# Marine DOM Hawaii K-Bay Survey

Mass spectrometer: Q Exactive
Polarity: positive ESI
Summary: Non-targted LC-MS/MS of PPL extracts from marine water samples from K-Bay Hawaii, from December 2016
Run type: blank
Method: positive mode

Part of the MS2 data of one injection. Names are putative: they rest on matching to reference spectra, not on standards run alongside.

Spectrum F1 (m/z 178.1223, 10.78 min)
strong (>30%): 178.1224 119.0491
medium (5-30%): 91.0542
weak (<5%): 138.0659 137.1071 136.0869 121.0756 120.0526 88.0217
The ion is C11H16NO+. Estimated probability 0.96.
Assigned peaks: 178.1224 C11H16NO+ precursor; 119.0491 C8H7O+ loss of C3H9N; 91.0542 C7H7+ loss of C4H9NO

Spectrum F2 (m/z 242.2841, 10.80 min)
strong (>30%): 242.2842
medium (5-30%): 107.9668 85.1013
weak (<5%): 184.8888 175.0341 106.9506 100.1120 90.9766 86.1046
The ion is C16H36N+. Estimated probability 0.99.
Assigned peaks: 242.2842 C16H36N+ precursor; 100.1120 C6H14N+; 85.1013 C6H13+

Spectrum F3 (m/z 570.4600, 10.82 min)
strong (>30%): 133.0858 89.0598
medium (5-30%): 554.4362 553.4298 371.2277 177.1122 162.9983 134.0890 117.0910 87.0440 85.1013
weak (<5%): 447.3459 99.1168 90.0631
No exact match. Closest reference: Polidocanol, CCCCCCCCCCCCOCCOCCOCCOCCOCCOCCOCCOCCOCCO ([M+NH4]+ 600.4681), shifted by -30.0106 (-CH2O). (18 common, 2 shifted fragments) So [M+NH4]+ of C29H60O9. The link is tentative.
Assigned peaks: 553.4298 C29H61O9+ loss of NH3; 371.2277 C16H35O9+; 177.1122 C8H17O4+; 133.0858 C6H13O3+; 117.0910 C6H13O2+; 99.1168 C7H15+; 89.0598 C4H9O2+; 87.0440 C4H7O2+; 85.1013 C6H13+

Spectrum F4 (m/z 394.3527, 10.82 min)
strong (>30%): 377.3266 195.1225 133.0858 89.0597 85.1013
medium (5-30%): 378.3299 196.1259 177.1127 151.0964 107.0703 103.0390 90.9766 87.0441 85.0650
C21H48NO5+; most likely C21H44O5 as [M+NH4]+. No structure assigned. Class: Organooxygen compounds. Estimated probability 0.97.
Assigned peaks: 377.3266 C21H45O5+ loss of NH3; 195.1225 C8H19O5+; 151.0964 C6H15O4+; 107.0703 C4H11O3+; 103.0390 C4H7O3+; 87.0441 C4H7O2+; 85.1013 C6H13+; 85.0650 C5H9O+
Ranked candidates for C21H44O5 [M+NH4]+: 2-[2-[2-(2-tridecoxyethoxy)ethoxy]ethoxy]ethanol, CCCCCCCCCCCCCOCCOCCOCCOCCO: 0.39; 2-[2-[2-[2-(11-methyldodecoxy)ethoxy]ethoxy]ethoxy]ethanol, CC(C)CCCCCCCCCCOCCOCCOCCOCCO: 0.11; CCCCCCCCCC(C)CCOCCOCCOCCOCCO (in silico): 0.03; not listed: 0.47

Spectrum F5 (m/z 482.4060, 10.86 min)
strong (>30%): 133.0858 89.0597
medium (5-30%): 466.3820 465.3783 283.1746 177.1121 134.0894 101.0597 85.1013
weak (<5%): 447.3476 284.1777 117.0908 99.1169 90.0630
C25H56NO7+; most likely C25H52O7 as [M+NH4]+. No structure assigned. Estimated probability 0.99.
Assigned peaks: 465.3783 C25H53O7+ loss of NH3; 283.1746 C12H27O7+; 117.0908 C6H13O2+; 101.0597 C5H9O2+; 85.1013 C6H13+
Ranked candidates for C25H52O7 [M+NH4]+: CCCCCCCCCCCCCOCCOCCOCCOCCOCCOCCO: 0.30; CC(C)CCCCCCCCCCOCCOCCOCCOCCOCCOCCO: 0.09; not listed: 0.61

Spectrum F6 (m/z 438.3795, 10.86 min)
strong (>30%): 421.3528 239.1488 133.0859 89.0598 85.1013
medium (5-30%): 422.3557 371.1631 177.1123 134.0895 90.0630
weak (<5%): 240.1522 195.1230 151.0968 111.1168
C23H52NO6+; most likely C23H48O6 as [M+NH4]+. No structure assigned. Estimated probability 0.99.
Assigned peaks: 421.3528 C23H49O6+ loss of NH3; 239.1488 C10H23O6+; 195.1230 C8H19O5+; 151.0968 C6H15O4+; 111.1168 C8H15+; 85.1013 C6H13+
Ranked candidates for C23H48O6 [M+NH4]+: 2-[2-[2-[2-(2-tridecoxyethoxy)ethoxy]ethoxy]ethoxy]ethanol, CCCCCCCCCCCCCOCCOCCOCCOCCOCCO: 0.30; not listed: 0.70

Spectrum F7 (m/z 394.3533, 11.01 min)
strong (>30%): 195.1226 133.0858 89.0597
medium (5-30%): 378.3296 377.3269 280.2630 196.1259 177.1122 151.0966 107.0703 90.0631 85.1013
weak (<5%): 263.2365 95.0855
C21H48NO5+; most likely C21H44O5 as [M+NH4]+. No structure assigned. Estimated probability 0.96.
Assigned peaks: 377.3269 C21H45O5+ loss of NH3; 280.2630 C18H34NO+; 263.2365 C18H31O+; 195.1226 C8H19O5+; 151.0966 C6H15O4+; 107.0703 C4H11O3+; 95.0855 C7H11+; 85.1013 C6H13+
Ranked candidates for C21H44O5 [M+NH4]+: 2-[2-[2-(2-tridecoxyethoxy)ethoxy]ethoxy]ethanol, CCCCCCCCCCCCCOCCOCCOCCOCCO: 0.13; 2-[2-[2-(2-tridecan-7-yloxyethoxy)ethoxy]ethoxy]ethanol, CCCCCCC(CCCCCC)OCCOCCOCCOCCO: 0.06; CCCCCCCCCCCC(C)OCCOCCOCCOCCO (in silico): 0.04; not listed: 0.77

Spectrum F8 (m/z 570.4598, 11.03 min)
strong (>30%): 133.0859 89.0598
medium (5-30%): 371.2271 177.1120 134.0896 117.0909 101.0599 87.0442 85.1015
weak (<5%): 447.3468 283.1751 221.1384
Level 3: related to the [M+NH4]+ ion of Polidocanol, CCCCCCCCCCCCOCCOCCOCCOCCOCCOCCOCCOCCOCCO, with -CH2O (-30.0106 Da). (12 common, 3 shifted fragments) That gives C29H60O9 ([M+NH4]+). The scaffold is a hypothesis.
Assigned peaks: 371.2271 C16H35O9+; 283.1751 C12H27O7+; 221.1384 C10H21O5+; 177.1120 C8H17O4+; 133.0859 C6H13O3+; 117.0909 C6H13O2+; 101.0599 C5H9O2+; 89.0598 C4H9O2+; 87.0442 C4H7O2+; 85.1015 C6H13+

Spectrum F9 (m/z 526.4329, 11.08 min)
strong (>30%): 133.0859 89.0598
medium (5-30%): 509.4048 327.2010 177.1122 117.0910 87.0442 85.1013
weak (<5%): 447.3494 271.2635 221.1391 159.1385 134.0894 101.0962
C27H60NO8+; most likely C27H56O8 as [M+NH4]+. No structure assigned. Estimated probability 0.95.
Assigned peaks: 509.4048 C27H57O8+ loss of NH3; 327.2010 C14H31O8+; 271.2635 C17H35O2+; 117.0910 C6H13O2+; 87.0442 C4H7O2+; 85.1013 C6H13+
Ranked candidates for C27H56O8 [M+NH4]+: CCCCCCCCCCCCCOCCOCCOCCOCCOCCOCCOCCO: 0.19; CCCCCCCCCCCC(C)OCCOCCOCCOCCOCCOCCOCCO (in silico): 0.10; not listed: 0.71

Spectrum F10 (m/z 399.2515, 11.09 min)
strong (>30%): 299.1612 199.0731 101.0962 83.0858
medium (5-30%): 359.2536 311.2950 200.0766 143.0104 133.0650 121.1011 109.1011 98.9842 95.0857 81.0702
Level 3: C18H39O7P | [M+H]+ | Tri(butoxyethyl)phosphate or isomer | CCCCOCCOP(=O)(OCCOCCCC)OCCOCCCC.
Assigned peaks: 299.1612 C12H28O6P+; 199.0731 C6H16O5P+; 143.0104 C2H8O5P+; 101.0962 C6H13O+; 98.9842 H4O4P+; 83.0858 C6H11+

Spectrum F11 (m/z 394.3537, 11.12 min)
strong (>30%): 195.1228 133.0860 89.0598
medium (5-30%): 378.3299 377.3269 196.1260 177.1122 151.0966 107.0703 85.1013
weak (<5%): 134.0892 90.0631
C21H48NO5+; most likely C21H44O5 as [M+NH4]+. No structure assigned. Class: Organooxygen compounds. Estimated probability 0.97.
Assigned peaks: 377.3269 C21H45O5+ loss of NH3; 195.1228 C8H19O5+; 151.0966 C6H15O4+; 107.0703 C4H11O3+; 85.1013 C6H13+
Ranked candidates for C21H44O5 [M+NH4]+: 2-[2-[2-(2-tridecoxyethoxy)ethoxy]ethoxy]ethanol, CCCCCCCCCCCCCOCCOCCOCCOCCO: 0.30; 2-[2-[2-[2-(11-methyldodecoxy)ethoxy]ethoxy]ethoxy]ethanol, CC(C)CCCCCCCCCCOCCOCCOCCOCCO: 0.05; not listed: 0.65

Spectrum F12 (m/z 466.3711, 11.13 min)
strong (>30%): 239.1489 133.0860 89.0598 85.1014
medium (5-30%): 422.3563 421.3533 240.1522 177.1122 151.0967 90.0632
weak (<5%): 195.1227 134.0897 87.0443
C24H52NO7+; most likely C24H48O7 as [M+NH4]+. No structure assigned. Estimated probability 0.96.
Assigned peaks: 421.3533 C23H49O6+ loss of CH3NO; 239.1489 C10H23O6+; 151.0967 C6H15O4+; 85.1014 C6H13+

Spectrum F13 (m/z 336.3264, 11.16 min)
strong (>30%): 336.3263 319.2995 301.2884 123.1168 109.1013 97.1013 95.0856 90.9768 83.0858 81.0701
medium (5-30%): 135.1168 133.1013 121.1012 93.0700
C22H42NO+; most likely C22H41NO as [M+H]+. No structure assigned. Estimated probability 0.94.
Assigned peaks: 336.3263 C22H42NO+ precursor; 319.2995 C22H39O+ loss of NH3; 301.2884 C22H37+ loss of H2O + NH3; 135.1168 C10H15+; 133.1013 C10H13+; 123.1168 C9H15+; 121.1012 C9H13+; 109.1013 C8H13+; 97.1013 C7H13+; 95.0856 C7H11+; 93.0700 C7H9+; 83.0858 C6H11+; 81.0701 C6H9+

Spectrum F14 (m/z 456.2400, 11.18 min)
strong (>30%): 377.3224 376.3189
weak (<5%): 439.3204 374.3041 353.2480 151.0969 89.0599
Not annotated.

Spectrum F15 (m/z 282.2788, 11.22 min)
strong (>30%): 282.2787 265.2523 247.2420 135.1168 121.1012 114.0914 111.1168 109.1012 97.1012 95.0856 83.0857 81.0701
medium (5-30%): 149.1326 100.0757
The ion is C18H36NO+. May be an in-source fragment. Estimated probability 1.00.
Assigned peaks: 282.2787 C18H36NO+ precursor; 265.2523 C18H33O+ loss of NH3; 247.2420 C18H31+ loss of H2O + NH3; 149.1326 C11H17+; 135.1168 C10H15+; 121.1012 C9H13+; 114.0914 C6H12NO+; 111.1168 C8H15+; 109.1012 C8H13+; 100.0757 C5H10NO+; 97.1012 C7H13+; 95.0856 C7H11+; 83.0857 C6H11+; 81.0701 C6H9+

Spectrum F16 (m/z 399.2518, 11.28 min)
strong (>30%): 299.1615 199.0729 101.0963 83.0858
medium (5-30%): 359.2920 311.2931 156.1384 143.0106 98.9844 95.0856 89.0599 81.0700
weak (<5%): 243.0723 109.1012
[M+H]+ of C18H39O7P: Tri(butoxyethyl)phosphate, CCCCOCCOP(=O)(OCCOCCCC)OCCOCCCC. Estimated probability 0.91.
Assigned peaks: 299.1615 C12H28O6P+ (*OP(=O)(OCCOCCCC)OCCOCCCC); 199.0729 C6H16O5P+; 143.0106 C2H8O5P+; 109.1012 C8H13+; 101.0963 C6H13O+ (*CCOCCCC); 98.9844 H4O4P+; 95.0856 C7H11+; 89.0599 C4H9O2+; 83.0858 C6H11+; 81.0700 C6H9+
Ranked candidates for C18H39O7P [M+H]+: Tri(butoxyethyl)phosphate, CCCCOCCOP(=O)(OCCOCCCC)OCCOCCCC: 0.91; not listed: 0.09

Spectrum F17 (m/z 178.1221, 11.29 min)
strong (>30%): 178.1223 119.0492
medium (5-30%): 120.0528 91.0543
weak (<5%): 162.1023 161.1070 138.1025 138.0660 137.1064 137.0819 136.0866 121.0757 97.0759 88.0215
The ion is C11H16NO+. Estimated probability 0.96.
Assigned peaks: 178.1223 C11H16NO+ precursor; 119.0492 C8H7O+ loss of C3H9N; 91.0543 C7H7+ loss of C4H9NO

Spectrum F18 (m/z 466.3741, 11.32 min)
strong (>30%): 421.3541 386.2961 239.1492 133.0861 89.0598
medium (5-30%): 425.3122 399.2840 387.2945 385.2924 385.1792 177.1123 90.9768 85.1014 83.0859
C24H52NO7+; most likely C24H48O7 as [M+NH4]+. No structure assigned. Estimated probability 0.97.
Assigned peaks: 421.3541 C23H49O6+ loss of CH3NO; 239.1492 C10H23O6+; 85.1014 C6H13+; 83.0859 C6H11+

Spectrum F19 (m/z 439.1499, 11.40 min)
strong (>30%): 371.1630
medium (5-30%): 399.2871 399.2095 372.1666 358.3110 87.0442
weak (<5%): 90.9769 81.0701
Not annotated.

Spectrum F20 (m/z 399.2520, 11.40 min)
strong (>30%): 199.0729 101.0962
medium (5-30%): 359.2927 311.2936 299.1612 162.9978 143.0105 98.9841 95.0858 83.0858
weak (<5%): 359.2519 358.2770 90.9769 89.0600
Level 3: C18H39O7P | [M+H]+ | Tri(butoxyethyl)phosphate or isomer | CCCCOCCOP(=O)(OCCOCCCC)OCCOCCCC.
Assigned peaks: 299.1612 C12H28O6P+; 199.0729 C6H16O5P+; 143.0105 C2H8O5P+; 101.0962 C6H13O+; 98.9841 H4O4P+; 83.0858 C6H11+

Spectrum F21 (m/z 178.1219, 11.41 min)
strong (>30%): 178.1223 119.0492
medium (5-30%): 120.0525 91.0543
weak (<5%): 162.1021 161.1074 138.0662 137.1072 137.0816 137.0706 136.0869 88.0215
The ion is C11H16NO+. Estimated probability 0.96.
Assigned peaks: 178.1223 C11H16NO+ precursor; 119.0492 C8H7O+ loss of C3H9N; 91.0543 C7H7+ loss of C4H9NO

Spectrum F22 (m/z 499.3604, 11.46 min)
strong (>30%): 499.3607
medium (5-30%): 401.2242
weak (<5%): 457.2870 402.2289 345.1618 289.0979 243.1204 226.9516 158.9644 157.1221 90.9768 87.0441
Not annotated.

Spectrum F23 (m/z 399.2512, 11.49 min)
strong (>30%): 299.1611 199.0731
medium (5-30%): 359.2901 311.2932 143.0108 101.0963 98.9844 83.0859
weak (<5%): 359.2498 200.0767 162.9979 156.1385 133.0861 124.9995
C18H39O7P, [M+H]+: Tri(butoxyethyl)phosphate or an isomer (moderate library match). CCCCOCCOP(=O)(OCCOCCCC)OCCOCCCC.
Assigned peaks: 299.1611 C12H28O6P+; 199.0731 C6H16O5P+; 143.0108 C2H8O5P+; 124.9995 C2H6O4P+; 101.0963 C6H13O+; 98.9844 H4O4P+; 83.0859 C6H11+

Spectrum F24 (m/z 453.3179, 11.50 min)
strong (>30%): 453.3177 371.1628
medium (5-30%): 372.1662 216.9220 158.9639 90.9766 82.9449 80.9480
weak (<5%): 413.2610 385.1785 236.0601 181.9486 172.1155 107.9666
Not annotated.

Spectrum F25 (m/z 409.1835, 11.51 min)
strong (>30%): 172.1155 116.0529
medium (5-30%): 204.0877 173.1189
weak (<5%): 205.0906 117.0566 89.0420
Unknown.

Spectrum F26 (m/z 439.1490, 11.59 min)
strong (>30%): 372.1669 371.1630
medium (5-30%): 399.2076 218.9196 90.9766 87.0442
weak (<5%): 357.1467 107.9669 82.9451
Unassigned.

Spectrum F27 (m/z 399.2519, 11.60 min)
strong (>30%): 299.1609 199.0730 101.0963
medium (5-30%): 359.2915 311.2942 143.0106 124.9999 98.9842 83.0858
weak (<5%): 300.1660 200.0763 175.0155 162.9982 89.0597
Tentative: Tri(butoxyethyl)phosphate (C18H39O7P, [M+H]+), O(CCCC)CCOP(=O)(OCCOCCCC)OCCOCCCC, or a close isomer.
Assigned peaks: 299.1609 C12H28O6P+; 199.0730 C6H16O5P+; 143.0106 C2H8O5P+; 124.9999 C2H6O4P+; 101.0963 C6H13O+; 98.9842 H4O4P+; 83.0858 C6H11+

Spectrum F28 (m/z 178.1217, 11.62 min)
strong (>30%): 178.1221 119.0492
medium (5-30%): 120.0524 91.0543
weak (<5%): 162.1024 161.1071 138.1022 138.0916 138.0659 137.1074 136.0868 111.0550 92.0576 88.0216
The ion is C11H16NO+. Estimated probability 0.96.
Assigned peaks: 178.1221 C11H16NO+ precursor; 138.0916 C8H12NO+ loss of C3H4; 119.0492 C8H7O+ loss of C3H9N; 91.0543 C7H7+ loss of C4H9NO

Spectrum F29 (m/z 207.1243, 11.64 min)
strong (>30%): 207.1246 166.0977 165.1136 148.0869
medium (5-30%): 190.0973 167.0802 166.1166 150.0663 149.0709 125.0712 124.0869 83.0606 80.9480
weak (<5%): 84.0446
The ion is C10H15N4O+. Estimated probability 1.00.
Assigned peaks: 207.1246 C10H15N4O+ precursor; 190.0973 C10H12N3O+ loss of NH3; 166.0977 C8H12N3O+ loss of C2H3N; 165.1136 C8H13N4+ loss of C2H2O; 150.0663 C7H8N3O+ loss of C3H7N; 149.0709 C8H9N2O+ loss of C2H6N2; 148.0869 C8H10N3+ loss of C2H5NO; 125.0712 C6H9N2O+ loss of C4H6N2; 124.0869 C6H10N3+ loss of C4H5NO; 84.0446 C4H6NO+; 83.0606 C4H7N2+

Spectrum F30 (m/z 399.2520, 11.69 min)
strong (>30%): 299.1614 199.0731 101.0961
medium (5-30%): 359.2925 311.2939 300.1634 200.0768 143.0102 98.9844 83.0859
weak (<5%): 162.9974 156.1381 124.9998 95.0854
Level 3: C18H39O7P | [M+H]+ | Tri(butoxyethyl)phosphate or isomer | CCCCOCCOP(=O)(OCCOCCCC)OCCOCCCC.
Assigned peaks: 299.1614 C12H28O6P+; 199.0731 C6H16O5P+; 143.0102 C2H8O5P+; 124.9998 C2H6O4P+; 101.0961 C6H13O+; 98.9844 H4O4P+; 83.0859 C6H11+

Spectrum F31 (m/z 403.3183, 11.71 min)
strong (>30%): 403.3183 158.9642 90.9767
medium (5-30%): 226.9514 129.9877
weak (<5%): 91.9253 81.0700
Not annotated.

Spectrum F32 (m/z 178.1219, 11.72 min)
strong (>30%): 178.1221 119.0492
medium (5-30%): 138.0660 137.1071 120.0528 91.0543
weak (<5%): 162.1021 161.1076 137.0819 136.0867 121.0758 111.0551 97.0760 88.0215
The ion is C11H16NO+. Estimated probability 0.96.
Assigned peaks: 178.1221 C11H16NO+ precursor; 119.0492 C8H7O+ loss of C3H9N; 91.0543 C7H7+ loss of C4H9NO

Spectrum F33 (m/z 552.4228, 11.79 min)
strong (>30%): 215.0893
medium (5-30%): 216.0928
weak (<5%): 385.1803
Not annotated.
